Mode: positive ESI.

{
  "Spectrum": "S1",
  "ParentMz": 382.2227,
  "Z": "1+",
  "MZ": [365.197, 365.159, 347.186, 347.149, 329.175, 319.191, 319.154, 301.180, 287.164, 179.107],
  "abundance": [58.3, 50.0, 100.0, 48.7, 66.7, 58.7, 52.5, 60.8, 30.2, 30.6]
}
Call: Ion C20H32NO6+, likely [M+NH4]+ of C20H28O6; structure open. It comes off at 8.0 min.
Peaks:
179.107 = C11H15O2+
287.164 = C18H23O3+ (loss of C2H9NO3)
301.180 = C19H25O3+ (loss of CH7NO3)
319.154 = C18H23O5+ (loss of C2H9NO)
319.191 = C19H27O4+ (loss of CH5NO2)
329.175 = C20H25O4+ (loss of 2 H2O + NH3)
347.186 = C20H27O5+ (loss of H2O + NH3)
365.197 = C20H29O6+ (loss of NH3)

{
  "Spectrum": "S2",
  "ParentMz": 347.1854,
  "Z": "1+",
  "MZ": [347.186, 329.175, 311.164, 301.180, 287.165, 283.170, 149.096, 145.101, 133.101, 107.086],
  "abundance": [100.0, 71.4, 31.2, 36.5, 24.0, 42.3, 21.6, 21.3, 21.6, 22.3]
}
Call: The ion is C20H27O5+. It comes off at 7.9 min.
Peaks:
107.086 = C8H11+
149.096 = C10H13O+
283.170 = C19H23O2+ (loss of CH2O2 + H2O)
287.165 = C18H23O3+ (loss of C2H4O2)
301.180 = C19H25O3+ (loss of CH2O2)
311.164 = C20H23O3+ (loss of 2 H2O)
329.175 = C20H25O4+ (loss of H2O)
347.186 = precursor

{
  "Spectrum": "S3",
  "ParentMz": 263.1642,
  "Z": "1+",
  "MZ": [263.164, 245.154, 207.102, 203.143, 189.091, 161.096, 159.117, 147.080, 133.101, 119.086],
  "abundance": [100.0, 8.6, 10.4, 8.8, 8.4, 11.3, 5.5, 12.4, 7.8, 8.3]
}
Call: The ion is C16H23O3+. It comes off at 7.9 min.
Peaks:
119.086 = C9H11+
147.080 = C10H11O+
159.117 = C12H15+
161.096 = C11H13O+
189.091 = C12H13O2+ (loss of C4H10O)
203.143 = C14H19O+ (loss of C2H4O2)
207.102 = C12H15O3+ (loss of C4H8)
245.154 = C16H21O2+ (loss of H2O)
263.164 = precursor

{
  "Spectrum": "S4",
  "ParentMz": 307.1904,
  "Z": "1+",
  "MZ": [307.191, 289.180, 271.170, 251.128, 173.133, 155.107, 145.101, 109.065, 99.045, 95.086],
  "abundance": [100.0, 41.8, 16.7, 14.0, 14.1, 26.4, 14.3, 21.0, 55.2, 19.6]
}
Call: The ion is C18H27O4+. It comes off at 7.9 min.
Peaks:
95.086 = C7H11+
99.045 = C5H7O2+
109.065 = C7H9O+
155.107 = C9H15O2+
173.133 = C13H17+
271.170 = C18H23O2+ (loss of 2 H2O)
289.180 = C18H25O3+ (loss of H2O)
307.191 = precursor

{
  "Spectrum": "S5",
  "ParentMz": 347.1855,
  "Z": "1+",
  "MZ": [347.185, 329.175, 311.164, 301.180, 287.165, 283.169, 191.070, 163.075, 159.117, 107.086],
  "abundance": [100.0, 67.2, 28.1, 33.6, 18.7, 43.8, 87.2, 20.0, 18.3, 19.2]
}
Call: The ion is C20H27O5+. It comes off at 8.0 min.
Peaks:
107.086 = C8H11+
159.117 = C12H15+
163.075 = C10H11O2+
191.070 = C11H11O3+
287.165 = C18H23O3+ (loss of C2H4O2)
301.180 = C19H25O3+ (loss of CH2O2)
347.185 = precursor

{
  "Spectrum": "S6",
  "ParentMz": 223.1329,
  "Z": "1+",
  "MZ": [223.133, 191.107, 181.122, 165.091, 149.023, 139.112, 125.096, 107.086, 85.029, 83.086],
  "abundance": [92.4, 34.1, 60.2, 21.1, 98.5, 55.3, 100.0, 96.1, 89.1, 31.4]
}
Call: The ion is C13H19O3+. It comes off at 7.9 min.
Peaks:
83.086 = C6H11+
85.029 = C4H5O2+
107.086 = C8H11+
125.096 = C8H13O+ (loss of C5H6O2)
139.112 = C9H15O+ (loss of C4H4O2)
165.091 = C10H13O2+ (loss of C3H6O)
181.122 = C11H17O2+ (loss of C2H2O)
191.107 = C12H15O2+ (loss of CH4O)
223.133 = precursor

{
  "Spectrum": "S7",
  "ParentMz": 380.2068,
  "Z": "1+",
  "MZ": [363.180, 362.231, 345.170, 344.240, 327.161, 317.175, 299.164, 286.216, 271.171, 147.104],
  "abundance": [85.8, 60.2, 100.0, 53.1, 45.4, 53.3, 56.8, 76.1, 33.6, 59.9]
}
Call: The ion is C20H30NO6+. It comes off at 8.0 min.
Peaks:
271.171 = C18H23O2+
327.161 = C20H23O4+ (loss of 2 H2O + NH3)
345.170 = C20H25O5+ (loss of H2O + NH3)

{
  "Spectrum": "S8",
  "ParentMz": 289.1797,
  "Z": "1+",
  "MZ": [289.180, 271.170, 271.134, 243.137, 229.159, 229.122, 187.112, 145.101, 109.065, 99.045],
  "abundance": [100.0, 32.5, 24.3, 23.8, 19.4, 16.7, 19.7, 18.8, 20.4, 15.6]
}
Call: The ion is C18H25O3+. It comes off at 8.0 min.
Peaks:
99.045 = C5H7O2+
109.065 = C7H9O+
187.112 = C13H15O+
229.159 = C16H21O+ (loss of C2H4O2)
271.170 = C18H23O2+ (loss of H2O)
289.180 = precursor

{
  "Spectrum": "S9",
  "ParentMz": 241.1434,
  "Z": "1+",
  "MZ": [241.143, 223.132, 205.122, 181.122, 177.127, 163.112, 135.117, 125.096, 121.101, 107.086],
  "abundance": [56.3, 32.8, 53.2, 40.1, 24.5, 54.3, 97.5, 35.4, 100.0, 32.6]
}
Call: Ion C13H21O4+, likely [M+H]+ of C13H20O4; structure open. It comes off at 8.0 min.
Peaks:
107.086 = C8H11+
121.101 = C9H13+
125.096 = C8H13O+
135.117 = C10H15+
163.112 = C11H15O+ (loss of C2H6O3)
177.127 = C12H17O+ (loss of CH2O2 + H2O)
181.122 = C11H17O2+ (loss of C2H4O2)
205.122 = C13H17O2+ (loss of 2 H2O)
241.143 = precursor

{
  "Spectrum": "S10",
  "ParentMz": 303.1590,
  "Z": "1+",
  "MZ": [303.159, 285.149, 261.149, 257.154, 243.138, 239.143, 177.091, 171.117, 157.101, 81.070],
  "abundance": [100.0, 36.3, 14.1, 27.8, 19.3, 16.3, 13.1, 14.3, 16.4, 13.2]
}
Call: The ion is C18H23O4+. It comes off at 8.0 min.
Peaks:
81.070 = C6H9+
157.101 = C12H13+
171.117 = C13H15+
177.091 = C11H13O2+
243.138 = C16H19O2+ (loss of C2H4O2)
257.154 = C17H21O2+ (loss of CH2O2)
261.149 = C16H21O3+ (loss of C2H2O)
285.149 = C18H21O3+ (loss of H2O)
303.159 = precursor

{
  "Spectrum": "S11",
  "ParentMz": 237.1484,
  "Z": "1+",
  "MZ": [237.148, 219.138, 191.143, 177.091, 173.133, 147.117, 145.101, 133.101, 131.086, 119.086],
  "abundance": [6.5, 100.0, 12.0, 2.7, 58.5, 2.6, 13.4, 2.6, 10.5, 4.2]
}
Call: Ion C14H21O3+, likely [M+H]+ of C14H20O3; structure open. It comes off at 7.8 min.
Peaks:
119.086 = C9H11+
131.086 = C10H11+
173.133 = C13H17+ (loss of CH2O2 + H2O)
191.143 = C13H19O+ (loss of CH2O2)
219.138 = C14H19O2+ (loss of H2O)
237.148 = precursor

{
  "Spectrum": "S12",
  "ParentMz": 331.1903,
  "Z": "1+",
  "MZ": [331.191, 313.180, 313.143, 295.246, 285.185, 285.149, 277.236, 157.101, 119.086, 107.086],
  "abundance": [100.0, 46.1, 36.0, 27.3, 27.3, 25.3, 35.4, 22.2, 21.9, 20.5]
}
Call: The ion is C20H27O4+. It comes off at 8.0 min.
Peaks:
107.086 = C8H11+
119.086 = C9H11+
157.101 = C12H13+
285.149 = C18H21O3+ (loss of C2H6O)
285.185 = C19H25O2+ (loss of CH2O2)
313.180 = C20H25O3+ (loss of H2O)
331.191 = precursor

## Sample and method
Source given for the study: environmental samples
Acquired on: Q Exactive
Preparation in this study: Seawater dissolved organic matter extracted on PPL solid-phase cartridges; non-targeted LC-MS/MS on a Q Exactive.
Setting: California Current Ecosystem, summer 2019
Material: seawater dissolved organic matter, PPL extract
Extract: PPL solid-phase extraction
Project: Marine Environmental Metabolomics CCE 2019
